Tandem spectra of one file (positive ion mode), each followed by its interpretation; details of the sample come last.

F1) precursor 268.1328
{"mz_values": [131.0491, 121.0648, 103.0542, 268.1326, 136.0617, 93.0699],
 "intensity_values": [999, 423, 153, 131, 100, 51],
 "assignment": ["C9H7O+ (loss of C8H11NO)", "C8H9O+ (loss of C9H9NO)", "C8H7+ (loss of C9H11NO2)", "C17H18NO2+ precursor", "", "C7H9+ (loss of C10H9NO2)"]}
-> Ion formula C17H18NO2+; adduct and structure open. Class: Cinnamic acids and derivatives. (p = 1.00). It comes off at 605 s.

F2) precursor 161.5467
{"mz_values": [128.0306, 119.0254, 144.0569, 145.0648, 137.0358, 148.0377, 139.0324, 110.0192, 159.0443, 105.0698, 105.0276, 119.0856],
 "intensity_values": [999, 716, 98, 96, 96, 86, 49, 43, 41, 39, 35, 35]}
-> No annotation. It comes off at 620 s.

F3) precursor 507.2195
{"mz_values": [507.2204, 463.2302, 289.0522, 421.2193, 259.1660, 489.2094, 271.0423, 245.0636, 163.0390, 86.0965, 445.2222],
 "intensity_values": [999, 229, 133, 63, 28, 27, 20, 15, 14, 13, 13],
 "assignment": ["C24H36NaO10+ precursor", "C23H36NaO8+ (loss of CO2)", "C9H14NaO9+", "C21H34NaO7+ (loss of C3H2O3)", "C15H24NaO2+", "C24H34NaO9+ (loss of H2O)", "C9H12NaO8+", "C8H14NaO7+", "C9H7O3+", "", ""]}
-> Likely formula C24H36O10 ([M+Na]+, ion C24H36NaO10+). Class: Prenol lipids. (p = 0.97). It comes off at 641 s.

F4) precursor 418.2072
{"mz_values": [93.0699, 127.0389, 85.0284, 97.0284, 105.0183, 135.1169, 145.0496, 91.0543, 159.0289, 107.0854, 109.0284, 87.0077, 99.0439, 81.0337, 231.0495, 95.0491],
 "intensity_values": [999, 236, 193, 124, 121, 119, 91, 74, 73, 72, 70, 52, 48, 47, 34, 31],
 "assignment": ["C7H9+", "C6H7O3+", "C4H5O2+", "C5H5O2+", "C3H5O4+", "C10H15+", "C6H9O4+", "C7H7+", "C6H7O5+", "C8H11+", "C6H5O2+", "C3H3O3+", "C5H7O2+", "C5H5O+", "", ""]}
-> Likely formula C19H28O9 ([M+NH4]+, ion C19H32NO9+). Class: Prenol lipids. (p = 0.96). It comes off at 635 s.

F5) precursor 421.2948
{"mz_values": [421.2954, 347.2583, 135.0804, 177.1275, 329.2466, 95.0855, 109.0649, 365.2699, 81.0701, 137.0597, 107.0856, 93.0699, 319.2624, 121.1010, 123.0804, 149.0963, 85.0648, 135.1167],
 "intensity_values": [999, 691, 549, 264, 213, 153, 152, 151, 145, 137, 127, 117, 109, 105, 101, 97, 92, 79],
 "assignment": ["C25H41O5+ precursor", "C22H35O3+ (loss of C3H6O2)", "C9H11O+", "C12H17O+", "C22H33O2+ (loss of C3H8O3)", "C7H11+", "C7H9O+", "C22H37O4+ (loss of C3H4O)", "C6H9+", "C8H9O2+", "C8H11+", "C7H9+", "C21H35O2+ (loss of C4H6O3)", "C9H13+", "C8H11O+", "C10H13O+", "C5H9O+", "C10H15+"]}
-> Best ion formula, uncertain: C25H41O5+. (p = 0.77). It comes off at 703 s.

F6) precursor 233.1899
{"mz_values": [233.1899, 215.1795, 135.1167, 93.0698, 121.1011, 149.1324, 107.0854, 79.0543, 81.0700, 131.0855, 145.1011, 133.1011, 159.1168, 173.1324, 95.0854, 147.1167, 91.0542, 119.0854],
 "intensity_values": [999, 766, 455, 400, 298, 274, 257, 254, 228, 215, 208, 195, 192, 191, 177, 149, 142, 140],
 "assignment": ["C16H25O+ precursor", "C16H23+ (loss of H2O)", "C10H15+ (loss of C6H10O)", "C7H9+ (loss of C9H16O)", "C9H13+ (loss of C7H12O)", "C11H17+ (loss of C5H8O)", "C8H11+ (loss of C8H14O)", "C6H7+ (loss of C10H18O)", "C6H9+ (loss of C10H16O)", "C10H11+ (loss of C6H14O)", "C11H13+ (loss of C5H12O)", "C10H13+ (loss of C6H12O)", "C12H15+ (loss of C4H10O)", "C13H17+ (loss of C3H8O)", "C7H11+ (loss of C9H14O)", "C11H15+ (loss of C5H10O)", "C7H7+ (loss of C9H18O)", "C9H11+ (loss of C7H14O)"]}
-> Ion formula C16H25O+; adduct and structure open. (p = 1.00). It comes off at 661 s.

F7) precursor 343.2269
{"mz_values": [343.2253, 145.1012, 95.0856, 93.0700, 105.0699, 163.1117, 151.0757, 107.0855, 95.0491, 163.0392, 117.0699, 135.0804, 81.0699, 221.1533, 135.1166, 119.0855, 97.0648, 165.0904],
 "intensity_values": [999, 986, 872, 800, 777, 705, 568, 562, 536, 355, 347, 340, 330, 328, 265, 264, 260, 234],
 "assignment": ["C22H31O3+ precursor", "C11H13+ (loss of C11H18O3)", "C7H11+", "C7H9+", "C8H9+", "C11H15O+ (loss of C11H16O2)", "C9H11O2+ (loss of C13H20O)", "C8H11+", "C6H7O+", "C9H7O3+ (loss of C13H24)", "C9H9+", "C9H11O+", "C6H9+", "C14H21O2+ (loss of C8H10O)", "C10H15+", "C9H11+", "C6H9O+", "C10H13O2+ (loss of C12H18O)"]}
-> Ion formula C22H31O3+; adduct and structure open. (p = 1.00). It comes off at 715 s.

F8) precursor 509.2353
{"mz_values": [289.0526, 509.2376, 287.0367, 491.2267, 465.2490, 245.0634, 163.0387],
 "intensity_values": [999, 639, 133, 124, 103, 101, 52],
 "assignment": ["C9H14NaO9+", "C24H38NaO10+ precursor", "C9H12NaO9+", "C24H36NaO9+ (loss of H2O)", "", "C8H14NaO7+", "C9H7O3+"]}
-> Likely formula C24H38O10 ([M+Na]+, ion C24H38NaO10+). (p = 0.99). It comes off at 630 s.

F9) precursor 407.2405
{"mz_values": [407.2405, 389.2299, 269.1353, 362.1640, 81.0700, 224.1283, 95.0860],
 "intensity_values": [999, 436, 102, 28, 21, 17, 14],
 "assignment": ["C21H36NaO6+ precursor", "C21H34NaO5+ (loss of H2O)", "C12H22NaO5+ (loss of C9H14O)", "", "C6H9+", "", ""]}
-> Likely formula C21H36O6 ([M+Na]+, ion C21H36NaO6+). (p = 0.96). It comes off at 699 s.

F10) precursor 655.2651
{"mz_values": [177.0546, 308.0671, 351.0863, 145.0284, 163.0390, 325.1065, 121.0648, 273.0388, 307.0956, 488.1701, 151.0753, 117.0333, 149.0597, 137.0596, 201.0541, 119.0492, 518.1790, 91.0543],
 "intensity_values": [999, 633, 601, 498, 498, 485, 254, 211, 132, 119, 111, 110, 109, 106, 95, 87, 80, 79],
 "assignment": ["C10H9O3+", "C18H12O5+•", "C20H15O6+", "C9H5O2+", "C9H7O3+", "C19H17O5+", "C8H9O+", "C14H9O6+", "C19H15O4+", "C28H26NO7+ (loss of C9H13NO2)", "C9H11O2+", "C8H5O+", "C9H9O2+", "C8H9O2+", "C12H9O3+", "C8H7O+", "C29H28NO8+ (loss of C8H11NO)", "C7H7+"]}
-> Likely formula C37H38N2O9 ([M+H]+, ion C37H39N2O9+). (p = 0.98). It comes off at 602 s.
Chance of each structure for C37H38N2O9 [M+H]+: COc1cc(C=C(Oc2ccc(C=CC(=O)NCCc3ccc(O)c(OC)c3)cc2OC)C(=O)NCCc2ccc(O)cc2)ccc1O (in silico) 0.15 | none of these 0.85

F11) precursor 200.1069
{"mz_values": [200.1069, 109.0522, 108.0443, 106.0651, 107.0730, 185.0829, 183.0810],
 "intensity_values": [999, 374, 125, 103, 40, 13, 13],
 "assignment": ["C13H14NO+ precursor", "C6H7NO+•", "C6H6NO+ (loss of C7H8)", "C7H8N+ (loss of C6H6O)", "C7H9N+•", "", ""]}
-> Likely formula C13H13NO ([M+H]+, ion C13H14NO+). Class: Benzene and substituted derivatives. (p = 1.00). It comes off at 646 s.

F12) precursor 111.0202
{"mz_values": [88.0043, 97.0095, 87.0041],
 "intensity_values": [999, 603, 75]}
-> No annotation. It comes off at 651 s.

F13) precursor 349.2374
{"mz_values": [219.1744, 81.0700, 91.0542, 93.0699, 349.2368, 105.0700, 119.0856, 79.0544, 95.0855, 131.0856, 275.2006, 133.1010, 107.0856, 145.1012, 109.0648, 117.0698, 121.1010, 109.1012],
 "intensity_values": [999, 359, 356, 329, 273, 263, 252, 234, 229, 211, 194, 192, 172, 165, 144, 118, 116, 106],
 "assignment": ["C15H23O+ (loss of C6H10O3)", "C6H9+", "C7H7+", "C7H9+", "C21H33O4+ precursor", "C8H9+", "C9H11+", "C6H7+", "C7H11+", "C10H11+", "C18H27O2+ (loss of C3H6O2)", "C10H13+", "C8H11+", "C11H13+", "C7H9O+", "C9H9+", "C9H13+", "C8H13+"]}
-> Ion formula C21H33O4+; adduct and structure open. (p = 0.98). It comes off at 682 s.

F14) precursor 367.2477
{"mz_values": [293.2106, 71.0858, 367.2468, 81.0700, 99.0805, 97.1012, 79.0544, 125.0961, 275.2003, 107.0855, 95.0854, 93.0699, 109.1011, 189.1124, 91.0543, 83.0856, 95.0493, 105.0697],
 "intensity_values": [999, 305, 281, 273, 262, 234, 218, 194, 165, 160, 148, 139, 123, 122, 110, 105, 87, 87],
 "assignment": ["C18H29O3+ (loss of C3H6O2)", "C5H11+", "C21H35O5+ precursor", "C6H9+", "C6H11O+", "C7H13+", "C6H7+", "C8H13O+", "C18H27O2+ (loss of C3H8O3)", "C8H11+", "C7H11+", "C7H9+", "C8H13+", "C9H17O4+ (loss of C12H18O)", "C7H7+", "C6H11+", "C6H7O+", "C8H9+"]}
-> Best ion formula, uncertain: C21H35O5+. (p = 0.85). It comes off at 673 s.

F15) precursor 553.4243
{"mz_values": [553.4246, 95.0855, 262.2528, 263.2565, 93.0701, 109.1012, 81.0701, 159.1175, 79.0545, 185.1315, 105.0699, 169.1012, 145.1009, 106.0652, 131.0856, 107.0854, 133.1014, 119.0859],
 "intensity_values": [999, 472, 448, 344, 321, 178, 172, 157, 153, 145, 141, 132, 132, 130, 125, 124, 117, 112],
 "assignment": ["C36H57O4+ precursor", "C7H11+", "", "", "C7H9+", "C8H13+", "C6H9+", "C12H15+", "C6H7+", "", "C8H9+", "C13H13+", "C11H13+", "", "C10H11+", "C8H11+", "C10H13+", "C9H11+"]}
-> Ion formula C36H57O4+; adduct and structure open. (p = 0.93). It comes off at 713 s.

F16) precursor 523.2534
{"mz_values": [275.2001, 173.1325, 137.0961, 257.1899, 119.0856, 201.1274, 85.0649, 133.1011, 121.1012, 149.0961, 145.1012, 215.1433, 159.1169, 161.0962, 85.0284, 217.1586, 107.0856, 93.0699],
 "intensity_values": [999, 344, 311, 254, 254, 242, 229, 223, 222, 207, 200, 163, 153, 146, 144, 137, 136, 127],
 "assignment": ["C18H27O2+", "C13H17+", "C9H13O+", "C18H25O+", "C9H11+", "C14H17O+", "C5H9O+", "C10H13+", "C9H13+", "C10H13O+", "C11H13+", "C15H19O+", "C12H15+", "C11H13O+", "C4H5O2+", "C15H21O+", "C8H11+", "C7H9+"]}
-> Ion formula C27H39O10+; adduct and structure open. (p = 0.91). It comes off at 630 s.

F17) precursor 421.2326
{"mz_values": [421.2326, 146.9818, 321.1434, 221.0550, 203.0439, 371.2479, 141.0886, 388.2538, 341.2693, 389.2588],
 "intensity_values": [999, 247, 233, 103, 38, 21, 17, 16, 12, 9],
 "assignment": ["C18H39NaO7P+ precursor", "C2H5NaO4P+", "C12H27NaO6P+ (loss of C6H12O)", "C6H15NaO5P+", "C6H13NaO4P+", "", "C6H14NaO2+", "", "", ""]}
-> Likely formula C18H39O7P ([M+Na]+, ion C18H39NaO7P+). Class: Organic phosphoric acids and derivatives. (p = 1.00). It comes off at 745 s.
Chance of each structure for C18H39O7P [M+Na]+: Tri(butoxyethyl)phosphate, CCCCOCCOP(=O)(OCCOCCCC)OCCOCCCC 0.17 | none of these 0.83

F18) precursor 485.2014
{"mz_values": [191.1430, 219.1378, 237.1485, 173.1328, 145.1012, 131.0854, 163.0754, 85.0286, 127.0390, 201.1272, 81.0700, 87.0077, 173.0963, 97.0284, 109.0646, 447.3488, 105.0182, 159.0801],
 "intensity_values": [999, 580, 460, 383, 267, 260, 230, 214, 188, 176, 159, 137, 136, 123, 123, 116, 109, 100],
 "assignment": ["C13H19O+", "C14H19O2+", "C14H21O3+", "C13H17+", "C11H13+", "C10H11+", "C10H11O2+", "C4H5O2+", "C6H7O3+", "C14H17O+", "C6H9+", "C3H3O3+", "C12H13O+", "C5H5O2+", "C7H9O+", "", "C3H5O4+", "C11H11O+"]}
-> Likely formula C23H32O11 ([M+H]+, ion C23H33O11+). (p = 0.97). It comes off at 624 s.

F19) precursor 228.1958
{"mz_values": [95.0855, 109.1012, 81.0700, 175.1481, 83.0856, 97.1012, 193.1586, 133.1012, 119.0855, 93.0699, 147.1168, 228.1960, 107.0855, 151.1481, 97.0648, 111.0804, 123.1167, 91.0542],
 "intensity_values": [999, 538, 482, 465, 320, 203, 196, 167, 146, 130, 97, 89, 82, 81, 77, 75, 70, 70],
 "assignment": ["C7H11+ (loss of C6H15NO2)", "C8H13+ (loss of C5H13NO2)", "C6H9+ (loss of C7H17NO2)", "C13H19+ (loss of 2 H2O + NH3)", "C6H11+ (loss of C7H15NO2)", "C7H13+ (loss of C6H13NO2)", "C13H21O+ (loss of H2O + NH3)", "C10H13+ (loss of C3H13NO2)", "C9H11+ (loss of C4H15NO2)", "C7H9+ (loss of C6H17NO2)", "C11H15+ (loss of C2H11NO2)", "C13H26NO2+ precursor", "C8H11+ (loss of C5H15NO2)", "C11H19+ (loss of C2H7NO2)", "C6H9O+ (loss of C7H17NO)", "C7H11O+ (loss of C6H15NO)", "C9H15+ (loss of C4H11NO2)", "C7H7+ (loss of C6H19NO2)"]}
-> Ion formula C13H26NO2+; adduct and structure open. Class: Fatty Acyls. (p = 1.00). It comes off at 631 s.

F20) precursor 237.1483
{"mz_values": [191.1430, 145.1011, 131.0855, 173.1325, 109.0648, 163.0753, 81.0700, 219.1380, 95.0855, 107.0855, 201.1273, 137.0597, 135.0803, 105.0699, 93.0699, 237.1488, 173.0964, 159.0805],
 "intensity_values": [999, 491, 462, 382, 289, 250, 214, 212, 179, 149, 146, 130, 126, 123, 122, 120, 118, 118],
 "assignment": ["C13H19O+ (loss of CH2O2)", "C11H13+ (loss of C3H8O3)", "C10H11+ (loss of C4H10O3)", "C13H17+ (loss of CH2O2 + H2O)", "C7H9O+ (loss of C7H12O2)", "C10H11O2+ (loss of C4H10O)", "C6H9+ (loss of C8H12O3)", "C14H19O2+ (loss of H2O)", "C7H11+ (loss of C7H10O3)", "C8H11+ (loss of C6H10O3)", "C14H17O+ (loss of 2 H2O)", "C8H9O2+ (loss of C6H12O)", "C9H11O+ (loss of C5H10O2)", "C8H9+ (loss of C6H12O3)", "C7H9+ (loss of C7H12O3)", "C14H21O3+ precursor", "C12H13O+ (loss of C2H8O2)", "C11H11O+ (loss of C3H10O2)"]}
-> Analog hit: parthenolide | C=C1C(=O)OC2C1CCC(C)=CCCC1(C)OC21 | [M+H]+ | delta -12.0000 | -C. So [M+H]+ of C14H20O3. The scaffold is a hypothesis. May be an in-source fragment of F18. It comes off at 624 s.

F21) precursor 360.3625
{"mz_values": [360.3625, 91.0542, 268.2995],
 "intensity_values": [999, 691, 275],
 "assignment": ["C25H46N+ precursor", "C7H7+", "C18H38N+ (loss of C7H8)"]}
-> Cetalkonium, CCCCCCCCCCCCCCCC[N+](C)(C)Cc1ccccc1 or a close isomer (C25H46N, [M]+). Class: Benzene and substituted derivatives. (p = 0.97). It comes off at 681 s.
Chance of each structure for C25H46N [M]+: Cetalkonium, CCCCCCCCCCCCCCCC[N+](C)(C)Cc1ccccc1 0.97 | none of these 0.03

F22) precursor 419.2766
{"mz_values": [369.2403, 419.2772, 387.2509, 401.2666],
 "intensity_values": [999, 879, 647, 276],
 "assignment": ["", "C23H40NaO5+ precursor", "C22H36NaO4+ (loss of CH4O)", "C23H38NaO4+ (loss of H2O)"]}
-> Likely formula C23H40O5 ([M+Na]+, ion C23H40NaO5+). (p = 0.96). It comes off at 746 s.
Chance of each structure for C23H40O5 [M+Na]+: CCCCCCCCC(C)C(O)=CC(C)CCC=C(C(=O)OC)C(O)C(C)=O 0.25 | CCCCC(C)CC(O)C=CC1C(O)CC(=O)C1CCCCCCC(=O)OC 0.05 | CCCCC(C)(O)CC=CC1CCC(=O)C1CCCCCCC(=O)C(O)OC 0.04 | none of these 0.66

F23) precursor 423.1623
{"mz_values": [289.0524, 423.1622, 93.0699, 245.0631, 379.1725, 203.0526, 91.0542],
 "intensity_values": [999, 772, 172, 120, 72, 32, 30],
 "assignment": ["C9H14NaO9+ (loss of C10H14)", "C19H28NaO9+ precursor", "C7H9+", "C8H14NaO7+ (loss of C11H14O2)", "C18H28NaO7+ (loss of CO2)", "", ""]}
-> Likely formula C19H28O9 ([M+Na]+, ion C19H28NaO9+). Class: Prenol lipids. (p = 0.97). It comes off at 634 s.

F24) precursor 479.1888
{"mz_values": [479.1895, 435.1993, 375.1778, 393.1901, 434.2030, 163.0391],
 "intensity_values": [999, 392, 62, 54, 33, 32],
 "assignment": ["C22H32NaO10+ precursor", "C21H32NaO8+ (loss of CO2)", "C19H28NaO6+ (loss of C3H4O4)", "", "", "C9H7O3+"]}
-> Likely formula C22H32O10 ([M+Na]+, ion C22H32NaO10+). (p = 0.93). It comes off at 632 s.
Chance of each structure for C22H32O10 [M+Na]+: CC1=CC(=O)CC(C)(C)C1C=CC(C)OC1OC(COC(=O)CC(=O)O)C(O)C(O)C1O (in silico) 0.10 | none of these 0.90

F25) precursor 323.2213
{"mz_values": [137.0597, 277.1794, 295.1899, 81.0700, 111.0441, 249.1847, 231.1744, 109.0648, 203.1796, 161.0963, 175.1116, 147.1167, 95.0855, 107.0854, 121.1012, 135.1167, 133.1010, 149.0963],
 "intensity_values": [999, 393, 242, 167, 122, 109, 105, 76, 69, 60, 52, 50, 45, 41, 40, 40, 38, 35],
 "assignment": ["C8H9O2+ (loss of C11H22O2)", "C17H25O3+ (loss of C2H6O)", "C17H27O4+ (loss of C2H4)", "C6H9+", "C6H7O2+", "C16H25O2+ (loss of C3H6O2)", "C16H23O+ (loss of C3H8O3)", "C7H9O+", "C15H23+ (loss of C4H8O4)", "C11H13O+ (loss of C8H18O3)", "C12H15O+ (loss of C7H16O3)", "C11H15+ (loss of C8H16O4)", "C7H11+", "C8H11+", "C9H13+", "C10H15+ (loss of C9H16O4)", "", ""]}
-> Ion formula C19H31O4+; adduct and structure open. (p = 0.99). It comes off at 727 s.

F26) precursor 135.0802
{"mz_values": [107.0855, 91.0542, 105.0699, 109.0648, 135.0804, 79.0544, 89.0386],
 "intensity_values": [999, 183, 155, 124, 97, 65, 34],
 "assignment": ["C8H11+ (loss of CO)", "C7H7+ (loss of C2H4O)", "C8H9+ (loss of CH2O)", "C7H9O+ (loss of C2H2)", "C9H11O+ precursor", "C6H7+ (loss of C3H4O)", ""]}
-> Ion formula C9H11O+; adduct and structure open. Class: Benzene and substituted derivatives. (p = 1.00). It comes off at 674 s.

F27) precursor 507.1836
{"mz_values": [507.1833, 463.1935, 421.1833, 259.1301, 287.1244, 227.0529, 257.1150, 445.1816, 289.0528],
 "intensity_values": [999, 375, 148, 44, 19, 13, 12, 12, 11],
 "assignment": ["C23H32NaO11+ precursor", "C22H32NaO9+ (loss of CO2)", "C20H30NaO8+ (loss of C3H2O3)", "C14H20NaO3+", "C15H20NaO4+", "", "", "", ""]}
-> Likely formula C23H32O11 ([M+Na]+, ion C23H32NaO11+). (p = 0.96). It comes off at 622 s.

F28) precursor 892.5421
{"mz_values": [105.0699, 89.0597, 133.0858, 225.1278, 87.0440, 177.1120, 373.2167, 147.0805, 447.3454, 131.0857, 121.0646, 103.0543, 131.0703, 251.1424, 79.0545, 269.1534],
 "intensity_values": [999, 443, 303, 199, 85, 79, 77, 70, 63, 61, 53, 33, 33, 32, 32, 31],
 "assignment": ["C8H9+", "", "", "C16H17O+", "C4H7O2+", "", "C26H29O2+", "C10H11O+", "C28H47O4+", "C10H11+", "C8H9O+", "", "", "", "", ""]}
-> Likely formula C48H74O14 ([M+NH4]+, ion C48H78NO14+). Class: Benzene and substituted derivatives. (p = 0.94). It comes off at 740 s.
Chance of each structure for C48H74O14 [M+NH4]+: CC(c1ccccc1)c1ccc(OCCOCCOCCOCCOCCOCCOCCOCCOCCOCCOCCOCCOCCO)c(C(C)c2ccccc2)c1 0.30 | none of these 0.70

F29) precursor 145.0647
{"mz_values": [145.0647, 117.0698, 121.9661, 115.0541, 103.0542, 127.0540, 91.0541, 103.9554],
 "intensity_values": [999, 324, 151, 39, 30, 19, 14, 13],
 "assignment": ["C10H9O+ precursor", "C9H9+ (loss of CO)", "", "C9H7+ (loss of CH2O)", "C8H7+ (loss of C2H2O)", "C10H7+ (loss of H2O)", "C7H7+ (loss of C3H2O)", ""]}
-> Ion formula C10H9O+; adduct and structure open. (p = 1.00). It comes off at 617 s.

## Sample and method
Organism: Solanum lycopersicum
Acquired on: Q Exactive
Sample: method: Scherzo column, positive ESI, Q Exactive; material: Stem; extract: methanol-water (1:1)
Study: Tomato Endophyte Positive Mode
Tags: Tomato, Endophyte
